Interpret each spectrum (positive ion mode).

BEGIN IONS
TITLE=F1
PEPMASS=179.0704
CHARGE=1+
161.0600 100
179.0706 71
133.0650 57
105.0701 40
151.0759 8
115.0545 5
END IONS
Fragments: 161.0600 C10H9O2+, 151.0759 C9H11O2+, 133.0650 C9H9O+, 115.0545 C9H7+, 105.0701 C8H9+. The ion is C10H11O3+. RT = 16.8 min

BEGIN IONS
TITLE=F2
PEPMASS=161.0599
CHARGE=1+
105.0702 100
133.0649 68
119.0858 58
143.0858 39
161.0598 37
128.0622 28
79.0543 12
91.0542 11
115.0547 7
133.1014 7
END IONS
Fragments: 133.0649 C9H9O+, 105.0702 C8H9+. The ion is C10H9O2+. Co-elutes with F1, which gives this ion as a fragment: possibly formed in the source. RT = 16.8 min

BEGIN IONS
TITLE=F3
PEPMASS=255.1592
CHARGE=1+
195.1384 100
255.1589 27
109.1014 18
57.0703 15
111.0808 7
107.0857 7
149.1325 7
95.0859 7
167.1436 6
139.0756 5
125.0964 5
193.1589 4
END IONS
Fragment formulas: 195.1384 C12H19O2+, 111.0808 C7H11O+, 109.1014 C8H13+, 57.0703 C4H9+. The ion is C14H23O4+. RT = 17.0 min

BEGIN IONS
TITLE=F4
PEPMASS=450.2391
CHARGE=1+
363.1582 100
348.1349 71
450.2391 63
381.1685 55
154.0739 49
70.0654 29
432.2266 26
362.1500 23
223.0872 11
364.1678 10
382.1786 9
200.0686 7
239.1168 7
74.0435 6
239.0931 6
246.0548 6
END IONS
Peaks explained: 348.1349 C20H18N3O3+, 70.0654 C4H8N+. C26H32N3O4+; most likely C26H31N3O4 as [M+H]+. No structure assigned. Class: Indoles and derivatives. RT = 17.1 min.
Chance of each structure for C26H31N3O4 [M+H]+: C=CC(C)(C)C12Nc3c(ccc4c3OC(C)(C)C=C4)C1(O)CC1C(=O)N3CCCC3C(=O)N12 (25%) | notoamide D, C=CC(C)(C)C12Nc3c(ccc4c3C=CC(C)(C)O4)C1(O)CC1C(=O)N3CCCC3C(=O)N12 (10%) | Asperversiamide K, C=CC(C)(C)C12Nc3cc4c(cc3C1(O)CC1C(=O)N3CCCC3C(=O)N12)C=CC(C)(C)O4 (3%) | other (62%)

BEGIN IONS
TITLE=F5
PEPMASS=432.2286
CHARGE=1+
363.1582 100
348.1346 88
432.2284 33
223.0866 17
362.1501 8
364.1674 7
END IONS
Fragments: 364.1674 C21H22N3O3+, 362.1501 C21H20N3O3+, 348.1346 C20H18N3O3+, 223.0866 C14H11N2O+. Tentative composition C26H30N3O3+. RT = 17.2 min

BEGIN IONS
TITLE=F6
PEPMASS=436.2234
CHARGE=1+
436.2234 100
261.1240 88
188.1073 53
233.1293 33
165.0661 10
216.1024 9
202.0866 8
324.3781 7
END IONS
Fragments: 261.1240 C14H17N2O3+, 233.1293 C13H17N2O2+, 188.1073 C12H14NO+. C25H30N3O4+; most likely C25H29N3O4 as [M+H]+. No structure assigned. RT = 17.2 min

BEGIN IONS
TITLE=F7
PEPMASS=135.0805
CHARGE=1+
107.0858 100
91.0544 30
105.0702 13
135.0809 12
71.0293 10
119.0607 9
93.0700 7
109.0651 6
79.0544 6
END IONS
Peaks explained: 107.0858 C8H11+, 91.0544 C7H7+. The ion is C9H11O+. Class: Benzene and substituted derivatives. RT = 17.2 min

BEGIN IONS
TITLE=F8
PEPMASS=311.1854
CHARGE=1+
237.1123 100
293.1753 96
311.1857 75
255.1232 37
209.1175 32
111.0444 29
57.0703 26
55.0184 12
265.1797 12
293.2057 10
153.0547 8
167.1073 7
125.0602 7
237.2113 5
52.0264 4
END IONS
Peaks explained: 293.1753 C17H25O4+, 255.1232 C13H19O5+, 237.1123 C13H17O4+, 209.1175 C12H17O3+, 111.0444 C6H7O2+, 57.0703 C4H9+. C17H27O5+; most likely C17H26O5 as [M+H]+. No structure assigned. RT = 17.3 min

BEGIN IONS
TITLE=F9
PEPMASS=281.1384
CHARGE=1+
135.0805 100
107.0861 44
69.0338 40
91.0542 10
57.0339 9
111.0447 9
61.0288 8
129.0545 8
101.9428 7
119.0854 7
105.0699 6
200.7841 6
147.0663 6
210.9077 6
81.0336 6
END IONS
The ion is C15H21O5+. RT = 17.4 min.
Chance of each structure for C15H22O6 [M+H-H2O]+: Cc1ccc(C2OC(CO)C(O)C(C(O)CO)O2)cc1C (27%) | Cc1ccc(C2OCC(O)C(C(O)C(O)CO)O2)cc1C (9%) | Cc1ccc(C2OCC(O)C(C(O)C(O)CO)O2)c(C)c1 (7%) | other (57%)

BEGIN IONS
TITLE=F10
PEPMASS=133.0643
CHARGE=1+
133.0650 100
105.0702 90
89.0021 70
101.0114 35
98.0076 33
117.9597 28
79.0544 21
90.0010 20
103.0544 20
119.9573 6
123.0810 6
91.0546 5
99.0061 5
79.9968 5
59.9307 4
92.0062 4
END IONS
Main product ions: 105.0702 C8H9+, 103.0544 C8H7+, 91.0546 C7H7+, 79.0544 C6H7+. The ion is C9H9O+. RT = 17.5 min

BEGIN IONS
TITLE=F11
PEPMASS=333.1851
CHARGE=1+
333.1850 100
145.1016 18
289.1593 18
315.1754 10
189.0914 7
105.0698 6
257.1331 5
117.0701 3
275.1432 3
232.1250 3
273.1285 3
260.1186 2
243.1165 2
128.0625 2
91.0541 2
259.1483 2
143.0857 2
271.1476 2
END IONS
Main product ions: 315.1754 C23H23O+, 289.1593 C21H21O+, 189.0914 C12H13O2+, 145.1016 C11H13+. The ion is C23H25O2+. RT = 18.1 min

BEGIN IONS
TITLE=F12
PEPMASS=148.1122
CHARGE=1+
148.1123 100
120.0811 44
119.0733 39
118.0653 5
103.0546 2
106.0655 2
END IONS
Fragments: 120.0811 C8H10N+, 118.0653 C8H8N+. The ion is C10H14N+. RT = 18.2 min

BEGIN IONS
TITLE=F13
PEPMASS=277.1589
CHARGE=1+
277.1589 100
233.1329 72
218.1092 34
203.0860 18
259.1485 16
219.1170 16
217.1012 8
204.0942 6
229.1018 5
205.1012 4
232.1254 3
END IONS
The ion is C20H21O+. RT = 18.2 min

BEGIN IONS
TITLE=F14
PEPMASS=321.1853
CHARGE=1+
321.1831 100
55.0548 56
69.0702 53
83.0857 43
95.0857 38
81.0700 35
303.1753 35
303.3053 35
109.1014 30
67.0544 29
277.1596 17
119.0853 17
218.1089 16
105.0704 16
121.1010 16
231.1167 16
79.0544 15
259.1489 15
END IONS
Fragments: 95.0857 C7H11+, 83.0857 C6H11+, 69.0702 C5H9+, 55.0548 C4H7+. The ion is C22H25O2+. RT = 18.2 min

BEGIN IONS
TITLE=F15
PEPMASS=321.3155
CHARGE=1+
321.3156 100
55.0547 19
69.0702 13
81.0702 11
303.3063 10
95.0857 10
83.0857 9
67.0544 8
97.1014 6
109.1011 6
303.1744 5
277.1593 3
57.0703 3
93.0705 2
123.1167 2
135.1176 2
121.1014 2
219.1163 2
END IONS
Fragments: 95.0857 C7H11+, 81.0702 C6H9+, 69.0702 C5H9+, 55.0547 C4H7+. The ion is C22H41O+. Class: Fatty Acyls. RT = 18.3 min

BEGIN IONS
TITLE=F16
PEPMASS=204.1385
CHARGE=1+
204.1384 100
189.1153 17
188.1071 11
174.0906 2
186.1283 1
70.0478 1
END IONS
Fragments: 188.1071 C12H14NO+, 186.1283 C13H16N+. C13H18NO+; most likely C13H17NO as [M+H]+. No structure assigned. RT = 18.4 min

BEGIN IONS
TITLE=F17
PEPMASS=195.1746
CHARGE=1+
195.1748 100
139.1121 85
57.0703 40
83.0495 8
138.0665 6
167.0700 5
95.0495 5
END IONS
Peaks explained: 139.1121 C9H15O+, 95.0495 C6H7O+, 83.0495 C5H7O+, 57.0703 C4H9+. The ion is C13H23O+. RT = 18.4 min

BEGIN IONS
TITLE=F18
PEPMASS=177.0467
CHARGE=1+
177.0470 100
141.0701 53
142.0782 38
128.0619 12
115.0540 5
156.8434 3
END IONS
Peaks explained: 141.0701 C11H9+, 115.0540 C9H7+. The ion is C11H10Cl+. RT = 18.6 min.
Chance of each structure for C11H9Cl [M+H]+: 2-(chloromethylidene)-1H-naphthalene, ClC=C1C=Cc2ccccc2C1 (16%) | 1-chloro-3-methylazulene, Cc1cc(Cl)c2cccccc1-2 (7%) | other (77%)

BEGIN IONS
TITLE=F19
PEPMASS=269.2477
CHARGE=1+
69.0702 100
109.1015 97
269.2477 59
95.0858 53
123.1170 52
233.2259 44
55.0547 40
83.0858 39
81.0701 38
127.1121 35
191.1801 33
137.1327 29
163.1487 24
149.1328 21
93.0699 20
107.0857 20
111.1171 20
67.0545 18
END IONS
Fragments: 109.1015 C8H13+, 95.0858 C7H11+, 69.0702 C5H9+. C17H33O2+; most likely C17H32O2 as [M+H]+. No structure assigned. RT = 18.7 min.
Chance of each structure for C17H32O2 [M+H]+: CC(O)CC1C(C)(O)CCC2C(C)(C)CCCC21C (16%) | other (84%)

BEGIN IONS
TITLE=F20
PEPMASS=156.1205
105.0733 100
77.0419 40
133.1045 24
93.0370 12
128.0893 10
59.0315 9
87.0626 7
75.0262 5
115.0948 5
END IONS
No annotation. RT = 18.9 min

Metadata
Organism: Camellia sinensis
MS platform: Thermo Q-Exactive Focus
Study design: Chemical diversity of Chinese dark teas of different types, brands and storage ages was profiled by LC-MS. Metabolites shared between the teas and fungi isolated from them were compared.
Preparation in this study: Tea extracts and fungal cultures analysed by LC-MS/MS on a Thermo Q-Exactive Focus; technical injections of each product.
Material: dark tea leaves
Dataset: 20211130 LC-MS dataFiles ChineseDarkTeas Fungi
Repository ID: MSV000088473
